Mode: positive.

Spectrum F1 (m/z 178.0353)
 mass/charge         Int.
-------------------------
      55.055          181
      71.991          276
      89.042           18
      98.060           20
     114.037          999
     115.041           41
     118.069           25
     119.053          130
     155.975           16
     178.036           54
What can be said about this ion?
[M+H]+ of sulforaphane (C6H11NOS2); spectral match. C[S+]([O-])CCCCN=C=S. (Organosulfur compounds / Sulfoxides). Eluted at 9.3 min.
Peak assignments: 178.036 C6H12NOS2+ (precursor); 119.053 C5H11OS+; 118.069 C5H12NS+; 114.037 C5H8NS+; 71.991 C2H2NS+; 55.055 C4H7+

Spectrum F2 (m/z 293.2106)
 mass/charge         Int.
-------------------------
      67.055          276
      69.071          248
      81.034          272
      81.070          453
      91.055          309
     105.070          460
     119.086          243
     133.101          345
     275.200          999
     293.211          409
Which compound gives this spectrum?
Ion formula C18H29O3+; adduct and structure open. Eluted at 10.1 min.
Peak assignments: 293.211 C18H29O3+ (precursor); 275.200 C18H27O2+; 133.101 C10H13+; 119.086 C9H11+; 105.070 C8H9+; 91.055 C7H7+; 81.070 C6H9+; 81.034 C5H5O+; 69.071 C5H9+; 67.055 C5H7+

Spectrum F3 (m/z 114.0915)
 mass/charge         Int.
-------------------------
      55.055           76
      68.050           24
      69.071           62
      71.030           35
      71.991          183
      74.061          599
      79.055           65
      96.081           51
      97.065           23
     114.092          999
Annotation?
Ion formula C6H12NO+; adduct and structure open. Eluted at 7.7 min.
Peak assignments: 114.092 C6H12NO+ (precursor); 96.081 C6H10N+; 79.055 C6H7+; 74.061 C3H8NO+; 69.071 C5H9+; 55.055 C4H7+

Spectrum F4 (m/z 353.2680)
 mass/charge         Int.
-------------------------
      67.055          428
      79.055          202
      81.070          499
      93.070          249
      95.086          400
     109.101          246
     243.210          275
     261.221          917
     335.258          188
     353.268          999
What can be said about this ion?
Lipid MG 18:3 (C21H36O4, [M+H]+); chains and positions are not fixed. Eluted at 11.4 min.
Peak assignments: 353.268 C21H37O4+ (precursor); 261.221 C18H29O+; 243.210 C18H27+; 109.101 C8H13+; 95.086 C7H11+; 93.070 C7H9+; 81.070 C6H9+; 79.055 C6H7+; 67.055 C5H7+

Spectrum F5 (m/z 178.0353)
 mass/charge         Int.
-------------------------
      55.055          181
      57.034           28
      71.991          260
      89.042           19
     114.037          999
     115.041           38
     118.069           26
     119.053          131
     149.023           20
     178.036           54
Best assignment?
Putatively sulforaphane (C6H11NOS2, [M+H]+): C[S+]([O-])CCCCN=C=S No standard was run, so an isomer is possible. Compound class: Organosulfur compounds / Sulfoxides. Eluted at 8.4 min.
Peak assignments: 178.036 C6H12NOS2+ (precursor); 119.053 C5H11OS+; 118.069 C5H12NS+; 114.037 C5H8NS+; 89.042 C4H9S+; 71.991 C2H2NS+; 55.055 C4H7+

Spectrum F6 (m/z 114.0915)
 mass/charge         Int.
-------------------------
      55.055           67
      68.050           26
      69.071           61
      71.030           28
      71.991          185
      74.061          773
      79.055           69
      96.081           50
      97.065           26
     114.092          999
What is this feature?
Ion formula C6H12NO+; adduct and structure open. Eluted at 8.5 min.
Peak assignments: 114.092 C6H12NO+ (precursor); 96.081 C6H10N+; 79.055 C6H7+; 74.061 C3H8NO+; 69.071 C5H9+; 55.055 C4H7+

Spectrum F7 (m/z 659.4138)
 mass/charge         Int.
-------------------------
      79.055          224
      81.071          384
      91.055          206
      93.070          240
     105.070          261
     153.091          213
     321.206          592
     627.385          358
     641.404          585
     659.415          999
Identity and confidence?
Tentative composition C38H59O9+. Eluted at 10.5 min.
Peak assignments: 659.415 C38H59O9+ (precursor); 641.404 C38H57O8+; 321.206 C19H29O4+; 153.091 C9H13O2+; 105.070 C8H9+; 93.070 C7H9+; 91.055 C7H7+; 81.071 C6H9+; 79.055 C6H7+

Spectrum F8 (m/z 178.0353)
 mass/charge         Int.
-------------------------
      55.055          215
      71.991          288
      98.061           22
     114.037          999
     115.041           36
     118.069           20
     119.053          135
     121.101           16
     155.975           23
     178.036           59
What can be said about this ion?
Level 2: sulforaphane | C6H11NOS2 | [M+H]+ | C[S+]([O-])CCCCN=C=S Stereochemistry is not determined. Class: Organosulfur compounds / Sulfoxides. Eluted at 8.0 min.
Peak assignments: 178.036 C6H12NOS2+ (precursor); 119.053 C5H11OS+; 118.069 C5H12NS+; 114.037 C5H8NS+; 98.061 C5H8NO+; 71.991 C2H2NS+; 55.055 C4H7+

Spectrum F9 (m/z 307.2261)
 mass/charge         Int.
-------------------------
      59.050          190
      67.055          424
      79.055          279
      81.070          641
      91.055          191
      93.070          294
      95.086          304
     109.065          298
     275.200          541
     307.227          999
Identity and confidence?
Ion formula C19H31O3+; adduct and structure open. Eluted at 10.6 min.
Peak assignments: 307.227 C19H31O3+ (precursor); 109.065 C7H9O+; 95.086 C7H11+; 93.070 C7H9+; 91.055 C7H7+; 81.070 C6H9+; 79.055 C6H7+; 67.055 C5H7+; 59.050 C3H7O+

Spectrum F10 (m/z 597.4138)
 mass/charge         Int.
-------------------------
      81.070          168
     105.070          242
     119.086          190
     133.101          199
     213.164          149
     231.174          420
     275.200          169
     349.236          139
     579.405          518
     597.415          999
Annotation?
Formula only (level 4): ion C37H57O6+; adduct uncertain. Eluted at 11.1 min.
Peak assignments: 597.415 C37H57O6+ (precursor); 579.405 C37H55O5+; 275.200 C18H27O2+; 231.174 C16H23O+; 213.164 C16H21+; 133.101 C10H13+; 119.086 C9H11+; 105.070 C8H9+; 81.070 C6H9+

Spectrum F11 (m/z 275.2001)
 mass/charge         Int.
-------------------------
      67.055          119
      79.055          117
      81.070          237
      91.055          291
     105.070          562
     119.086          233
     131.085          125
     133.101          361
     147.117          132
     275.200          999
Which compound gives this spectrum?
Ion formula C18H27O2+; adduct and structure open. Likely class: Fatty Acyls. Possibly formed in the source. Eluted at 10.1 min.
Peak assignments: 275.200 C18H27O2+ (precursor); 147.117 C11H15+; 133.101 C10H13+; 131.085 C10H11+; 119.086 C9H11+; 105.070 C8H9+; 91.055 C7H7+; 81.070 C6H9+; 79.055 C6H7+; 67.055 C5H7+

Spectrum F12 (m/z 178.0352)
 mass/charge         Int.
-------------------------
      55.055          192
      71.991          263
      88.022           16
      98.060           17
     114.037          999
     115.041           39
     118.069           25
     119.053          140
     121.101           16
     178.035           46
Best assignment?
[M+H]+, C6H11NOS2, C[S+]([O-])CCCCN=C=S, sulforaphane [level 2] No standard was run, so an isomer is possible. (Sulfoxides). Eluted at 7.6 min.
Peak assignments: 178.035 C6H12NOS2+ (precursor); 119.053 C5H11OS+; 118.069 C5H12NS+; 114.037 C5H8NS+; 71.991 C2H2NS+; 55.055 C4H7+

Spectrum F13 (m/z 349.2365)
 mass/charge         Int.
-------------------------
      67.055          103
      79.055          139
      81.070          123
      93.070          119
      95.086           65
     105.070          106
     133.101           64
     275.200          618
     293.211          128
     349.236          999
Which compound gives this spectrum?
Ion formula C21H33O4+; adduct and structure open. Eluted at 10.7 min.
Peak assignments: 349.236 C21H33O4+ (precursor); 293.211 C18H29O3+; 275.200 C18H27O2+; 133.101 C10H13+; 105.070 C8H9+; 95.086 C7H11+; 93.070 C7H9+; 81.070 C6H9+; 79.055 C6H7+; 67.055 C5H7+
Candidates for C21H34O5 [M+H-H2O]+, with the chance of each: CCC=CCC1C(=O)C=CC1CCCCCCCC(=O)OCC(O)CO 0.21; something else 0.79

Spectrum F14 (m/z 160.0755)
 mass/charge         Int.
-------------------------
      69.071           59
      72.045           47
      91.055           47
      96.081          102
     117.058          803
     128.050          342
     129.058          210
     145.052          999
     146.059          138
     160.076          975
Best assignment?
Ion formula C10H10NO+; adduct and structure open. Eluted at 7.9 min.
Peak assignments: 160.076 C10H10NO+ (precursor); 145.052 C9H7NO+•; 129.058 C9H7N+•; 128.050 C9H6N+; 117.058 C8H7N+•; 91.055 C7H7+; 72.045 C3H6NO+

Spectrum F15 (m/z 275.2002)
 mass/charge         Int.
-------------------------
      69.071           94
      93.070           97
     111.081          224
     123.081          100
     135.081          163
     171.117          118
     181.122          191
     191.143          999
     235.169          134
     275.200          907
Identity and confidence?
Ion formula C18H27O2+; adduct and structure open. Eluted at 10.8 min.
Peak assignments: 275.200 C18H27O2+ (precursor); 235.169 C15H23O2+; 191.143 C13H19O+; 181.122 C11H17O2+; 171.117 C13H15+; 135.081 C9H11O+; 123.081 C8H11O+; 111.081 C7H11O+; 93.070 C7H9+; 69.071 C5H9+

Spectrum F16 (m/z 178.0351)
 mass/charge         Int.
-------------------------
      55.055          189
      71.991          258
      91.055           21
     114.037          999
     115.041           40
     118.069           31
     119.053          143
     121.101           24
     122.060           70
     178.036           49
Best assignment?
Putatively sulforaphane (C6H11NOS2, [M+H]+): C[S+]([O-])CCCCN=C=S. (Organosulfur compounds / Sulfoxides). Eluted at 7.8 min.
Peak assignments: 178.036 C6H12NOS2+ (precursor); 119.053 C5H11OS+; 118.069 C5H12NS+; 114.037 C5H8NS+; 71.991 C2H2NS+; 55.055 C4H7+

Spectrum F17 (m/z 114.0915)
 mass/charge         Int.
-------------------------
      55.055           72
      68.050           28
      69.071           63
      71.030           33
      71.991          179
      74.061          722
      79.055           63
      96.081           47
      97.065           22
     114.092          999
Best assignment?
Ion formula C6H12NO+; adduct and structure open. Eluted at 8.2 min.
Peak assignments: 114.092 C6H12NO+ (precursor); 96.081 C6H10N+; 79.055 C6H7+; 74.061 C3H8NO+; 69.071 C5H9+; 55.055 C4H7+

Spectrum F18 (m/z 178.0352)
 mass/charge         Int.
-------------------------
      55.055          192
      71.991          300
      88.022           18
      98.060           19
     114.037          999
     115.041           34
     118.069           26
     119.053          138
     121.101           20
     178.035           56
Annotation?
Level 2: sulforaphane | C6H11NOS2 | [M+H]+ | C[S+]([O-])CCCCN=C=S. (Organosulfur compounds / Sulfoxides). Eluted at 8.6 min.
Peak assignments: 178.035 C6H12NOS2+ (precursor); 119.053 C5H11OS+; 118.069 C5H12NS+; 114.037 C5H8NS+; 98.060 C5H8NO+; 71.991 C2H2NS+; 55.055 C4H7+

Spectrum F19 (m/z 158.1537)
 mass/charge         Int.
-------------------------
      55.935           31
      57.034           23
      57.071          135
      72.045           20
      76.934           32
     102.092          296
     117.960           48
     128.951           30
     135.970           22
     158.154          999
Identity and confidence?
Likely formula C9H19NO ([M+H]+, ion C9H20NO+). Eluted at 7.6 min.
Peak assignments: 158.154 C9H20NO+ (precursor); 102.092 C5H12NO+; 72.045 C3H6NO+; 57.071 C4H9+; 57.034 C3H5O+

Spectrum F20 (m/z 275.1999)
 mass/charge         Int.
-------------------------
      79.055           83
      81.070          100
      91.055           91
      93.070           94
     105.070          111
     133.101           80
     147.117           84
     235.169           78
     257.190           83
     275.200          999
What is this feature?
Ion formula C18H27O2+; adduct and structure open. Likely class: Fatty Acyls. Possibly formed in the source. Eluted at 11.5 min.
Peak assignments: 275.200 C18H27O2+ (precursor); 257.190 C18H25O+; 147.117 C11H15+; 133.101 C10H13+; 105.070 C8H9+; 93.070 C7H9+; 91.055 C7H7+; 81.070 C6H9+; 79.055 C6H7+

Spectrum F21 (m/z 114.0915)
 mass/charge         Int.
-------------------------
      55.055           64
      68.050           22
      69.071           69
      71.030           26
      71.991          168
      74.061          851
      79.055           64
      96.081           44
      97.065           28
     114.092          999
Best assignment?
Ion formula C6H12NO+; adduct and structure open. Eluted at 8.8 min.
Peak assignments: 114.092 C6H12NO+ (precursor); 96.081 C6H10N+; 79.055 C6H7+; 74.061 C3H8NO+; 69.071 C5H9+; 55.055 C4H7+

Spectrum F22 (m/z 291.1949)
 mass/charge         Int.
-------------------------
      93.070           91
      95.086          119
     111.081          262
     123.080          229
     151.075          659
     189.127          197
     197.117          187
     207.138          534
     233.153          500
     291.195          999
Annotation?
Ion formula C18H27O3+; adduct and structure open. Eluted at 7.6 min.
Peak assignments: 291.195 C18H27O3+ (precursor); 233.153 C15H21O2+; 207.138 C13H19O2+; 197.117 C11H17O3+; 189.127 C13H17O+; 151.075 C9H11O2+; 123.080 C8H11O+; 111.081 C7H11O+; 95.086 C7H11+; 93.070 C7H9+

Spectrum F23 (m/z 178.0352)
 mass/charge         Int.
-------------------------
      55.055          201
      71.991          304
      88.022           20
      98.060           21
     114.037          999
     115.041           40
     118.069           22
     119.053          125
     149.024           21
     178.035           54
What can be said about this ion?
[M+H]+, C6H11NOS2, C[S+]([O-])CCCCN=C=S, sulforaphane [level 2] Stereochemistry is not determined. (Organosulfur compounds > Sulfoxides). Eluted at 9.0 min.
Peak assignments: 178.035 C6H12NOS2+ (precursor); 119.053 C5H11OS+; 118.069 C5H12NS+; 114.037 C5H8NS+; 98.060 C5H8NO+; 71.991 C2H2NS+; 55.055 C4H7+

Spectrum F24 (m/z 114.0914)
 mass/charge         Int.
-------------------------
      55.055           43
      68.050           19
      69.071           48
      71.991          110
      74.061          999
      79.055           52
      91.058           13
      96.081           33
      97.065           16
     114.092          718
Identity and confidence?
Ion formula C6H12NO+; adduct and structure open. Eluted at 11.6 min.
Peak assignments: 114.092 C6H12NO+ (precursor); 79.055 C6H7+; 74.061 C3H8NO+; 69.071 C5H9+; 55.055 C4H7+

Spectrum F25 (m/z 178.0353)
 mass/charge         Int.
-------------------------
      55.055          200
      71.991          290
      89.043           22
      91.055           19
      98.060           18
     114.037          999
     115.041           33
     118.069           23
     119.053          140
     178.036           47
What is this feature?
C6H11NOS2, seen as [M+H]+. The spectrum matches sulforaphane, C[S+]([O-])CCCCN=C=S (MSI level 2). Class: Organosulfur compounds / Sulfoxides. Eluted at 8.8 min.
Peak assignments: 178.036 C6H12NOS2+ (precursor); 119.053 C5H11OS+; 118.069 C5H12NS+; 114.037 C5H8NS+; 98.060 C5H8NO+; 89.043 C4H9S+; 71.991 C2H2NS+; 55.055 C4H7+

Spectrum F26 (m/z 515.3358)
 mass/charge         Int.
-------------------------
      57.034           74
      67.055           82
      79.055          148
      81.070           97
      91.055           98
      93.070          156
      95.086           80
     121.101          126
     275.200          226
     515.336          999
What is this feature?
Tentative composition C31H47O6+. Eluted at 10.3 min.
Peak assignments: 515.336 C31H47O6+ (precursor); 275.200 C18H27O2+; 121.101 C9H13+; 95.086 C7H11+; 93.070 C7H9+; 91.055 C7H7+; 81.070 C6H9+; 79.055 C6H7+; 67.055 C5H7+; 57.034 C3H5O+

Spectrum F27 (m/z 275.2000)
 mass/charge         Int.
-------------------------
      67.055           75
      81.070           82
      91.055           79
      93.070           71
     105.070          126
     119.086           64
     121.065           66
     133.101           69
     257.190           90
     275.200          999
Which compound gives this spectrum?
Ion formula C18H27O2+; adduct and structure open. Likely class: Fatty Acyls. Eluted at 11.2 min.
Peak assignments: 275.200 C18H27O2+ (precursor); 257.190 C18H25O+; 133.101 C10H13+; 121.065 C8H9O+; 119.086 C9H11+; 105.070 C8H9+; 93.070 C7H9+; 91.055 C7H7+; 81.070 C6H9+; 67.055 C5H7+

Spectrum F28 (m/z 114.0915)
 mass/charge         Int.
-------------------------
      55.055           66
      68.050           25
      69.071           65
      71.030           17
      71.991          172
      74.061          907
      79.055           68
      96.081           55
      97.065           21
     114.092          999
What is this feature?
Ion formula C6H12NO+; adduct and structure open. Eluted at 9.3 min.
Peak assignments: 114.092 C6H12NO+ (precursor); 96.081 C6H10N+; 79.055 C6H7+; 74.061 C3H8NO+; 69.071 C5H9+; 55.055 C4H7+

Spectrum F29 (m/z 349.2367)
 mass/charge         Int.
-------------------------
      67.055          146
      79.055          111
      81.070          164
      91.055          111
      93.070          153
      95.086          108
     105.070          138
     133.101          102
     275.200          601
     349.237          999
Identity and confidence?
Ion formula C21H33O4+; adduct and structure open. Eluted at 8.4 min.
Peak assignments: 349.237 C21H33O4+ (precursor); 275.200 C18H27O2+; 133.101 C10H13+; 105.070 C8H9+; 95.086 C7H11+; 93.070 C7H9+; 91.055 C7H7+; 81.070 C6H9+; 79.055 C6H7+; 67.055 C5H7+
Candidates for C21H34O5 [M+H-H2O]+, with the chance of each: CCC=CCC1C(=O)C=CC1CCCCCCCC(=O)OCC(O)CO 0.21; something else 0.79

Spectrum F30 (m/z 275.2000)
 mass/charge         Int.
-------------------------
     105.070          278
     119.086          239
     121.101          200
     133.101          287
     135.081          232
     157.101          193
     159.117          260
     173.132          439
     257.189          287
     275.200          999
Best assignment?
Ion formula C18H27O2+; adduct and structure open. Eluted at 8.7 min.
Peak assignments: 275.200 C18H27O2+ (precursor); 173.132 C13H17+; 159.117 C12H15+; 157.101 C12H13+; 135.081 C9H11O+; 133.101 C10H13+; 121.101 C9H13+; 119.086 C9H11+; 105.070 C8H9+
Candidates for C18H26O2 [M+H]+, with the chance of each: CC(=O)C=CC=C(C)C=CC12OC1(C)CCCC2(C)C 0.07; CC(=O)C=CC=C(C)C=CC1=C(C)C(O)CCC1(C)C 0.04; something else 0.89

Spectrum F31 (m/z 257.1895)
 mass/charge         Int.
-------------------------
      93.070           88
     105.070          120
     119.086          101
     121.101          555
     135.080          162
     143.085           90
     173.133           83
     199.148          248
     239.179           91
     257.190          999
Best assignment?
Ion formula C18H25O+; adduct and structure open. Likely class: Prenol lipids. Eluted at 8.6 min.
Peak assignments: 257.190 C18H25O+ (precursor); 239.179 C18H23+; 199.148 C15H19+; 173.133 C13H17+; 143.085 C11H11+; 135.080 C9H11O+; 121.101 C9H13+; 119.086 C9H11+; 105.070 C8H9+; 93.070 C7H9+

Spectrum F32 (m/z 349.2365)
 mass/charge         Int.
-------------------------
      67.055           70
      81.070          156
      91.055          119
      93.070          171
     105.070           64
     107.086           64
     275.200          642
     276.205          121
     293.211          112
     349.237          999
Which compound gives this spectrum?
Ion formula C21H33O4+; adduct and structure open. Eluted at 8.6 min.
Peak assignments: 349.237 C21H33O4+ (precursor); 293.211 C18H29O3+; 275.200 C18H27O2+; 107.086 C8H11+; 105.070 C8H9+; 93.070 C7H9+; 91.055 C7H7+; 81.070 C6H9+; 67.055 C5H7+
Candidates for C21H34O5 [M+H-H2O]+, with the chance of each: CCC=CCC1C(=O)C=CC1CCCCCCCC(=O)OCC(O)CO 0.20; something else 0.80

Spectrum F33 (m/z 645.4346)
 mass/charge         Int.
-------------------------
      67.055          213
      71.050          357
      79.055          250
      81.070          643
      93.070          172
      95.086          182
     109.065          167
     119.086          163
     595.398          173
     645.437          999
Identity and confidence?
Ion formula C38H61O8+; adduct and structure open. Eluted at 11.0 min.
Peak assignments: 645.437 C38H61O8+ (precursor); 119.086 C9H11+; 109.065 C7H9O+; 95.086 C7H11+; 93.070 C7H9+; 81.070 C6H9+; 79.055 C6H7+; 71.050 C4H7O+; 67.055 C5H7+

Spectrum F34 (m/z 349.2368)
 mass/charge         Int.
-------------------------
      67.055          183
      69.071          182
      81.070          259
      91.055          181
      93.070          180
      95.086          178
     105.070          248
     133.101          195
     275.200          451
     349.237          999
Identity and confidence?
Ion formula C21H33O4+; adduct and structure open. Eluted at 9.2 min.
Peak assignments: 349.237 C21H33O4+ (precursor); 275.200 C18H27O2+; 133.101 C10H13+; 105.070 C8H9+; 95.086 C7H11+; 93.070 C7H9+; 91.055 C7H7+; 81.070 C6H9+; 69.071 C5H9+; 67.055 C5H7+
Candidates for C21H34O5 [M+H-H2O]+, with the chance of each: CCC=CCC1C(=O)C=CC1CCCCCCCC(=O)OCC(O)CO 0.21; something else 0.79

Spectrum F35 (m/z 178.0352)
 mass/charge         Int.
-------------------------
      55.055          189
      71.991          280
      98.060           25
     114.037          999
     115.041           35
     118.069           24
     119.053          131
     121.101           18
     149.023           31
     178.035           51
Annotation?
sulforaphane, C6H11NOS2, [M+H]+, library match (level 2). SMILES C[S+]([O-])CCCCN=C=S. (Sulfoxides). Eluted at 8.2 min.
Peak assignments: 178.035 C6H12NOS2+ (precursor); 119.053 C5H11OS+; 118.069 C5H12NS+; 114.037 C5H8NS+; 98.060 C5H8NO+; 71.991 C2H2NS+; 55.055 C4H7+

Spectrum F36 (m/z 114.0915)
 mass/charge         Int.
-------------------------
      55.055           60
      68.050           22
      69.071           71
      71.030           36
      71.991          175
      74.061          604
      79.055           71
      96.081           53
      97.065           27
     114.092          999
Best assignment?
Ion formula C6H12NO+; adduct and structure open. Eluted at 8.0 min.
Peak assignments: 114.092 C6H12NO+ (precursor); 97.065 C6H9O+; 96.081 C6H10N+; 79.055 C6H7+; 74.061 C3H8NO+; 69.071 C5H9+; 55.055 C4H7+

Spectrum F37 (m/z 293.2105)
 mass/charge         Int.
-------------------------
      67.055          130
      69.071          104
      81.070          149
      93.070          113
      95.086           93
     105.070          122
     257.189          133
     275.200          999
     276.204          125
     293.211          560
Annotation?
Likely formula C18H28O3 ([M+H]+, ion C18H29O3+). Likely class: Fatty Acyls. Eluted at 9.5 min.
Peak assignments: 293.211 C18H29O3+ (precursor); 275.200 C18H27O2+; 105.070 C8H9+; 95.086 C7H11+; 93.070 C7H9+; 81.070 C6H9+; 69.071 C5H9+; 67.055 C5H7+

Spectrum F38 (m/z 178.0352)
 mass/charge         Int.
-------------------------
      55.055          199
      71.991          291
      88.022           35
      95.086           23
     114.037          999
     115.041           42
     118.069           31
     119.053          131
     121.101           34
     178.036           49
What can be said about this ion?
[M+H]+ of sulforaphane (C6H11NOS2); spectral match. C[S+]([O-])CCCCN=C=S. Compound class: Sulfoxides. Eluted at 11.6 min.
Peak assignments: 178.036 C6H12NOS2+ (precursor); 119.053 C5H11OS+; 118.069 C5H12NS+; 114.037 C5H8NS+; 71.991 C2H2NS+; 55.055 C4H7+

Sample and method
Study design: Arabidopsis Col-0 plants were locally inoculated with avirulent or virulent Pseudomonas syringae, or MgCl2 as control, to induce systemic acquired resistance. Metabolomics of local infected leaves and uninfected distal leaves was compared.
Run type: pooled QC
Data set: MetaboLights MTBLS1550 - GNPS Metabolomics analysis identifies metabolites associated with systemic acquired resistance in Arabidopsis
